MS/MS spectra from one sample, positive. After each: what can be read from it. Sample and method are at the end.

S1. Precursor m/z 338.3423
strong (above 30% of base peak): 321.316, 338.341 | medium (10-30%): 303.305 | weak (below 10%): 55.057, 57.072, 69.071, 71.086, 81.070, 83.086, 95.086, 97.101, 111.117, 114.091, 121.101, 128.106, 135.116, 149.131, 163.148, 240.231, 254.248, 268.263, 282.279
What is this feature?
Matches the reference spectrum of FA 22:1 amide: C22H43NO, ion [M+H]+. Class: fatty acid amide. RT 4.6 min.
Peaks:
338.341 = C22H44NO+ precursor
321.316 = C22H41O+ loss of NH3
303.305 = C22H39+ loss of H2O + NH3
254.248 = C16H32NO+ loss of C6H12
240.231 = C15H30NO+ loss of C7H14
163.148 = C12H19+
149.131 = C11H17+
135.116 = C10H15+
128.106 = C7H14NO+
121.101 = C9H13+
114.091 = C6H12NO+
111.117 = C8H15+
97.101 = C7H13+
95.086 = C7H11+
83.086 = C6H11+
81.070 = C6H9+
71.086 = C5H11+
69.071 = C5H9+

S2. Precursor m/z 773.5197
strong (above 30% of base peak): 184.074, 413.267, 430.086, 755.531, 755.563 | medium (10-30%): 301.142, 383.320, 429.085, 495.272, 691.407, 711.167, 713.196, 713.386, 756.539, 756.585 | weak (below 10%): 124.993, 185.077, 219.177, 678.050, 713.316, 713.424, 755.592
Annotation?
No annotation. RT 4.3 min.

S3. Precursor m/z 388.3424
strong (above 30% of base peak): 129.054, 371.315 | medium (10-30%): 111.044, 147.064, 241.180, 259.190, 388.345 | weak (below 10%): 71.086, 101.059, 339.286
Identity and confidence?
The ion is C22H46NO4+. Likely class: Fatty Acyls. RT 4.2 min.
Peaks:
388.345 = C22H46NO4+ precursor
371.315 = C22H43O4+ loss of NH3
259.190 = C14H27O4+
147.064 = C6H11O4+
129.054 = C6H9O3+
111.044 = C6H7O2+
101.059 = C5H9O2+

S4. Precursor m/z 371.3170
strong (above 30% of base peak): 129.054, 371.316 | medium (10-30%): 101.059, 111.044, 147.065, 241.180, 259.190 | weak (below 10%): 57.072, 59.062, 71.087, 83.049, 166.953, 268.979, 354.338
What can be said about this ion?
Neutral formula C22H42O4 ([M+H]+); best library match Di(2-ethylhexyl) adipate, SMILES CCCCC(CC)COC(=O)CCCCC(=O)OCC(CC)CCCC. Class: Fatty Acyls. Co-elutes with S3, which gives this ion as a fragment: possibly formed in the source. RT 4.2 min.
Peaks:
371.316 = C22H43O4+ precursor
259.190 = C14H27O4+ (piece *OC(=O)CCCCC(=O)OCC(CC)CCCC)
241.180 = C14H25O3+ (piece *C(=O)CCCCC(=O)OCC(CC)CCCC)
147.065 = C6H11O4+
129.054 = C6H9O3+
111.044 = C6H7O2+
101.059 = C5H9O2+
83.049 = C5H7O+
71.087 = C5H11+

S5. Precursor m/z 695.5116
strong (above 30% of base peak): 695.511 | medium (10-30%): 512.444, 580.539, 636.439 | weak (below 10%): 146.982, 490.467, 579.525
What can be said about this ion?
Lipid SM 32:2;O2 (C37H73N2O6P, [M+Na]+); chains and positions are not fixed. RT 4.6 min.
Peaks:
695.511 = C37H73N2NaO6P+ precursor
636.439 = C34H64NNaO6P+ loss of C3H9N

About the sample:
Method: positive mode QTOF
Run type: pooled QC
Dataset: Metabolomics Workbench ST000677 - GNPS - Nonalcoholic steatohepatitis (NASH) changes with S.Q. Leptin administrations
Keywords: Metabolomics Workbench, ST000677, MS analysis
